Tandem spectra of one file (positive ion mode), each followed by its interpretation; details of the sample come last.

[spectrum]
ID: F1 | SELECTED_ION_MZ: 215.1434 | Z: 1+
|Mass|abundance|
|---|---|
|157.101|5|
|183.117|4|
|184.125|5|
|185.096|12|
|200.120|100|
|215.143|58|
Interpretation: Ion formula C15H19O+; adduct and structure open. Elutes at 684 s.
Annotated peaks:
  157.101 C12H13+ (loss of C3H6O)
  183.117 C14H15+ (loss of CH4O)
  185.096 C13H13O+ (loss of C2H6)
  200.120 C14H16O+•
  215.143 C15H19O+ (precursor)

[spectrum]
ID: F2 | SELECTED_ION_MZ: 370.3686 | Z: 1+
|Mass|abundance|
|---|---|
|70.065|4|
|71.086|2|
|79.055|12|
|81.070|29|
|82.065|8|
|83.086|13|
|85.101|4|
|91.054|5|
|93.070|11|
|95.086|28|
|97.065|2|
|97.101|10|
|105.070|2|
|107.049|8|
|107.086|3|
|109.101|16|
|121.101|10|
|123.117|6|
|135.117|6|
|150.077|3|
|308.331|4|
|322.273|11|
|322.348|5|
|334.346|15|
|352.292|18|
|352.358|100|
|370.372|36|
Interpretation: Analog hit: SPB 17:1;O2 | [M+H]+ | delta +84.0939 | +C6H12. 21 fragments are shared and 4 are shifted. So [M+H]+ of C23H47NO2. Treat the relationship as a lead only. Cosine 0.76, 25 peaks. Elutes at 678 s.
Annotated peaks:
  70.065 C4H8N+
  71.086 C5H11+
  79.055 C6H7+
  81.070 C6H9+
  82.065 C5H8N+
  83.086 C6H11+
  85.101 C6H13+
  91.054 C7H7+
  93.070 C7H9+
  95.086 C7H11+
  97.065 C6H9O+
  97.101 C7H13+
  105.070 C8H9+
  107.086 C8H11+
  109.101 C8H13+
  121.101 C9H13+
  123.117 C9H15+
  135.117 C10H15+
  308.331 C21H42N+ (loss of C2H6O2)
  322.348 C22H44N+ (loss of CH4O2)
  334.346 C23H44N+ (loss of 2 H2O)
  352.358 C23H46NO+ (loss of H2O)
  370.372 C23H48NO2+ (precursor)

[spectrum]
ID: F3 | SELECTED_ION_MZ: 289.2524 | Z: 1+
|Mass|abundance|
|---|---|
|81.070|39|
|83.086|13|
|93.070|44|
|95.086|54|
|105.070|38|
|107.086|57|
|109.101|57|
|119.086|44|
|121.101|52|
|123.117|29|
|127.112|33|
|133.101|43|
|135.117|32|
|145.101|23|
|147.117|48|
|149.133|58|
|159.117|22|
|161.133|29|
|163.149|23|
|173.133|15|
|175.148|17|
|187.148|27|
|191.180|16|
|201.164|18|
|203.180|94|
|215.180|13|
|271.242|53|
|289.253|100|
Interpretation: Ion formula C20H33O+; adduct and structure open. Elutes at 677 s.
Annotated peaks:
  81.070 C6H9+
  83.086 C6H11+
  93.070 C7H9+ (loss of C13H24O)
  95.086 C7H11+ (loss of C13H22O)
  105.070 C8H9+ (loss of C12H24O)
  107.086 C8H11+ (loss of C12H22O)
  109.101 C8H13+ (loss of C12H20O)
  119.086 C9H11+ (loss of C11H22O)
  121.101 C9H13+ (loss of C11H20O)
  123.117 C9H15+ (loss of C11H18O)
  127.112 C8H15O+ (loss of C12H18)
  133.101 C10H13+ (loss of C10H20O)
  135.117 C10H15+ (loss of C10H18O)
  145.101 C11H13+ (loss of C9H20O)
  147.117 C11H15+ (loss of C9H18O)
  149.133 C11H17+ (loss of C9H16O)
  159.117 C12H15+ (loss of C8H18O)
  161.133 C12H17+ (loss of C8H16O)
  163.149 C12H19+ (loss of C8H14O)
  173.133 C13H17+ (loss of C7H16O)
  175.148 C13H19+ (loss of C7H14O)
  187.148 C14H19+ (loss of C6H14O)
  191.180 C14H23+ (loss of C6H10O)
  201.164 C15H21+ (loss of C5H12O)
  203.180 C15H23+ (loss of C5H10O)
  215.180 C16H23+ (loss of C4H10O)
  271.242 C20H31+ (loss of H2O)
  289.253 C20H33O+ (precursor)

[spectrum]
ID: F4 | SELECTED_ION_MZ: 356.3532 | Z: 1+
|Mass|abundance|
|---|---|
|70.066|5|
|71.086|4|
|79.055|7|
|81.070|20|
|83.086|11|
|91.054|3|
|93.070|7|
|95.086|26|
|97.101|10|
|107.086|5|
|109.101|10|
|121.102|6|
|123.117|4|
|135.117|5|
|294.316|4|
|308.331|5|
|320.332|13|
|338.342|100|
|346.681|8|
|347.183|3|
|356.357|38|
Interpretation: Level 3: related to FA 22:1, with +H3N (+17.0265 Da). 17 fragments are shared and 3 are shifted. Ion formula C22H46NO2+. The link is tentative. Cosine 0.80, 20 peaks. Elutes at 659 s.
Annotated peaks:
  71.086 C5H11+
  81.070 C6H9+
  83.086 C6H11+
  93.070 C7H9+
  95.086 C7H11+
  97.101 C7H13+
  107.086 C8H11+
  109.101 C8H13+
  121.102 C9H13+
  123.117 C9H15+
  135.117 C10H15+
  320.332 C22H42N+ (loss of 2 H2O)
  338.342 C22H44NO+ (loss of H2O)
  356.357 C22H46NO2+ (precursor)

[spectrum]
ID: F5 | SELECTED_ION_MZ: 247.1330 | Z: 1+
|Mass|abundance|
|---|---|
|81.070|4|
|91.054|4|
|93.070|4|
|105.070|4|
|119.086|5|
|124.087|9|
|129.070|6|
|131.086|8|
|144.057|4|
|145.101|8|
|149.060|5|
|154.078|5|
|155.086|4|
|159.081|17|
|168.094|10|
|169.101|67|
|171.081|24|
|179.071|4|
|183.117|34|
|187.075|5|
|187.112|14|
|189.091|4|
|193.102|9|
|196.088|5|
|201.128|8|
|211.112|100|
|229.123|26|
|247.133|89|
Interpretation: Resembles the [M+H]+ spectrum of 14-Hydroxy-Parthenolide (C=C1C(=O)OC2C1CCC(CO)=CCCC1(C)OC21, m/z 265.1434); the precursor differs by -H2O. 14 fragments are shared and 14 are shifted. That gives C15H19O3+. The scaffold is a hypothesis. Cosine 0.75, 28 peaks. Elutes at 640 s.
Annotated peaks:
  81.070 C6H9+ (loss of C9H10O3)
  91.054 C7H7+ (loss of C8H12O3)
  93.070 C7H9+ (loss of C8H10O3)
  105.070 C8H9+ (loss of C7H10O3)
  119.086 C9H11+ (loss of C6H8O3)
  129.070 C10H9+ (loss of C5H10O3)
  131.086 C10H11+ (loss of C5H8O3)
  145.101 C11H13+ (loss of C4H6O3)
  149.060 C9H9O2+ (loss of C6H10O)
  155.086 C12H11+ (loss of C3H8O3)
  159.081 C11H11O+ (loss of C4H8O2)
  169.101 C13H13+ (loss of C2H6O3)
  171.081 C12H11O+ (loss of C3H8O2)
  183.117 C14H15+ (loss of CH2O2 + H2O)
  187.075 C12H11O2+ (loss of C3H8O)
  187.112 C13H15O+ (loss of C2H4O2)
  189.091 C12H13O2+ (loss of C3H6O)
  193.102 C15H13+ (loss of 3 H2O)
  201.128 C14H17O+ (loss of CH2O2)
  211.112 C15H15O+ (loss of 2 H2O)
  229.123 C15H17O2+ (loss of H2O)
  247.133 C15H19O3+ (precursor)

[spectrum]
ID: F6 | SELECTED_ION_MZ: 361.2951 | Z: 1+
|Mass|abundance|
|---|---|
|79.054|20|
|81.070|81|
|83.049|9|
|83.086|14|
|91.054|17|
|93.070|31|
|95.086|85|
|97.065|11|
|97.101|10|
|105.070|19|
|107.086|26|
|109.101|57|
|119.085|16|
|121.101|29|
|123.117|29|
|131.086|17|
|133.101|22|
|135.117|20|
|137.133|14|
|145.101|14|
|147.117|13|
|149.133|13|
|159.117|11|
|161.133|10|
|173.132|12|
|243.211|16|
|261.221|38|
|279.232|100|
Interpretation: Likely formula C20H40O5 ([M+H]+, ion C20H41O5+). Class: Fatty Acyls. Elutes at 668 s.
Annotated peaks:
  79.054 C6H7+
  81.070 C6H9+
  83.049 C5H7O+
  83.086 C6H11+
  91.054 C7H7+
  93.070 C7H9+
  95.086 C7H11+
  97.065 C6H9O+
  97.101 C7H13+
  105.070 C8H9+
  107.086 C8H11+
  109.101 C8H13+
  119.085 C9H11+
  121.101 C9H13+
  123.117 C9H15+
  131.086 C10H11+
  133.101 C10H13+
  135.117 C10H15+
  137.133 C10H17+
  145.101 C11H13+
  147.117 C11H15+
  149.133 C11H17+
  159.117 C12H15+
  161.133 C12H17+
  173.132 C13H17+ (loss of C7H24O5)
  243.211 C18H27+ (loss of C2H14O5)
  261.221 C18H29O+ (loss of C2H12O4)
  279.232 C18H31O2+ (loss of C2H10O3)

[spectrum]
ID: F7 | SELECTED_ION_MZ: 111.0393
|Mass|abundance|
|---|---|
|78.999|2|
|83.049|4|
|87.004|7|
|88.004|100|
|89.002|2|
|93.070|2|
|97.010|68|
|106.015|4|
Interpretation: Unknown. Elutes at 661 s.

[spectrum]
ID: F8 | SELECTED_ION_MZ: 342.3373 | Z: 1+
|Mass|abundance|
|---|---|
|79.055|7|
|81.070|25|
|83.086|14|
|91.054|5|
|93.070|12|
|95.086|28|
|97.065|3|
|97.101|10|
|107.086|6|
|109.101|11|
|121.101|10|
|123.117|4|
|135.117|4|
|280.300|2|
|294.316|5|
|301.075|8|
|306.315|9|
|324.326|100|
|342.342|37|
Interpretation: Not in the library, but it fragments like SPB 17:1;O2 offset by +56.0626 = +C4H8. (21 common, 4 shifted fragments) Ion C21H44NO2+, neutral C21H43NO2. Treat the relationship as a lead only. Elutes at 643 s.
Annotated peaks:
  79.055 C6H7+
  81.070 C6H9+
  83.086 C6H11+
  91.054 C7H7+
  93.070 C7H9+
  95.086 C7H11+
  97.065 C6H9O+
  97.101 C7H13+
  107.086 C8H11+
  109.101 C8H13+
  121.101 C9H13+
  123.117 C9H15+
  135.117 C10H15+
  280.300 C19H38N+ (loss of C2H6O2)
  294.316 C20H40N+ (loss of CH4O2)
  306.315 C21H40N+ (loss of 2 H2O)
  324.326 C21H42NO+ (loss of H2O)

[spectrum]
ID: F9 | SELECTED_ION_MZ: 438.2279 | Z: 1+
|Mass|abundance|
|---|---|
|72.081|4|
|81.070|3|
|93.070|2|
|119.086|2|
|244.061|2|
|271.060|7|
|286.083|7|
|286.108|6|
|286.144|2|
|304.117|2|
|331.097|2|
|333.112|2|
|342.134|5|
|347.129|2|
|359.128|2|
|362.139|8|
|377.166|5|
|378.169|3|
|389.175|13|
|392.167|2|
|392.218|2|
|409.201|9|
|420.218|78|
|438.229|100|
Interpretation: Ion formula probably C26H32NO5+. Elutes at 690 s.
Annotated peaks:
  72.081 C4H10N+
  81.070 C6H9+
  271.060 C15H11O5+ (loss of C11H21N)
  286.108 C16H16NO4+ (loss of C10H16O)
  342.134 C19H20NO5+ (loss of C7H12)
  389.175 C25H25O4+ (loss of CH7NO)
  409.201 C25H29O5+ (loss of CH3N)
  420.218 C26H30NO4+ (loss of H2O)
  438.229 C26H32NO5+ (precursor)

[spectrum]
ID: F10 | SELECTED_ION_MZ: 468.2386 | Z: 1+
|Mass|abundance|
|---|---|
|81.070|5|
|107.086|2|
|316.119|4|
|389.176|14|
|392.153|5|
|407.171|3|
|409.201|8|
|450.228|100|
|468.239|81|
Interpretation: The ion is best explained as C27H34NO6+. Elutes at 654 s.
Annotated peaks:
  81.070 C6H9+
  316.119 C17H18NO5+ (loss of C10H16O)
  389.176 C25H25O4+ (loss of C2H9NO2)
  409.201 C25H29O5+ (loss of C2H5NO)
  450.228 C27H32NO5+ (loss of H2O)
  468.239 C27H34NO6+ (precursor)

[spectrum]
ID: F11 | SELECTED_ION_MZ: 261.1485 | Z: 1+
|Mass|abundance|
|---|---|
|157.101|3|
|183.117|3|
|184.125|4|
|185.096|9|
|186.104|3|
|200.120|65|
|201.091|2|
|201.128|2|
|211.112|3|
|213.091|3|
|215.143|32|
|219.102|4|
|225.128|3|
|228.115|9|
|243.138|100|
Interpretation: Likely formula C16H20O3 ([M+H]+, ion C16H21O3+). Elutes at 684 s.
Annotated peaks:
  185.096 C13H13O+ (loss of C3H8O2)
  200.120 C14H16O+•
  215.143 C15H19O+ (loss of CH2O2)
  219.102 C13H15O3+ (loss of C3H6)
  243.138 C16H19O2+ (loss of H2O)
Structure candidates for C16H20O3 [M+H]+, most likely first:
  Lacinilene C 7-methyl ether, COc1cc2c(cc1C)C(C(C)C)=CC(=O)C2(C)O (0.28)
  COc1c(C)cc(C(=CC(=O)O)C2CC2)c(C)c1C (0.07)
  none of these (0.65)

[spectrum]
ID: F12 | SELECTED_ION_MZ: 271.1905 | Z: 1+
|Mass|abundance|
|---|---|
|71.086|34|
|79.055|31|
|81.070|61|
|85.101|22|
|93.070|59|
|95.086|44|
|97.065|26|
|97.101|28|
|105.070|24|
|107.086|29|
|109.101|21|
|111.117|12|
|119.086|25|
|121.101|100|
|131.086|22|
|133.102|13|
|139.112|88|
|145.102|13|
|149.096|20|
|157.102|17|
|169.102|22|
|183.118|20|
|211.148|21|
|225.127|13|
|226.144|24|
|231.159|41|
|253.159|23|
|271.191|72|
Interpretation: Ion formula C15H27O4+; adduct and structure open. Elutes at 670 s.
Annotated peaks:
  71.086 C5H11+
  79.055 C6H7+ (loss of C9H20O4)
  81.070 C6H9+ (loss of C9H18O4)
  85.101 C6H13+ (loss of C9H14O4)
  93.070 C7H9+ (loss of C8H18O4)
  95.086 C7H11+ (loss of C8H16O4)
  97.065 C6H9O+ (loss of C9H18O3)
  97.101 C7H13+ (loss of C8H14O4)
  105.070 C8H9+ (loss of C7H18O4)
  107.086 C8H11+ (loss of C7H16O4)
  109.101 C8H13+ (loss of C7H14O4)
  111.117 C8H15+ (loss of C7H12O4)
  119.086 C9H11+ (loss of C6H16O4)
  121.101 C9H13+ (loss of C6H14O4)
  131.086 C10H11+ (loss of C5H16O4)
  133.102 C10H13+ (loss of C5H14O4)
  139.112 C9H15O+ (loss of C6H12O3)
  145.102 C11H13+ (loss of C4H14O4)
  149.096 C10H13O+ (loss of C5H14O3)
  157.102 C12H13+ (loss of C3H14O4)
  169.102 C13H13+ (loss of C2H14O4)
  183.118 C14H15+ (loss of CH12O4)
  231.159 C12H23O4+ (loss of C3H4)
  271.191 C15H27O4+ (precursor)
Structure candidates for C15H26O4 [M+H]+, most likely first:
  C=CCOC(=O)CCCCCCCCC(=O)OCC (in silico) (0.11)
  12-oxo-12-prop-2-enoxydodecanoic acid, C=CCOC(=O)CCCCCCCCCCC(=O)O (0.05)
  none of these (0.84)

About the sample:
Study organism: Solanum lycopersicum
Instrument: Q Exactive
Preparation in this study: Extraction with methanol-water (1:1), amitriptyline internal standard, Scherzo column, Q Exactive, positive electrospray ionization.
Sample: extract: methanol-water (1:1); method: Scherzo column, positive ESI, Q Exactive; material: soil
Study: Tomato Endophyte Positive Mode
Accession: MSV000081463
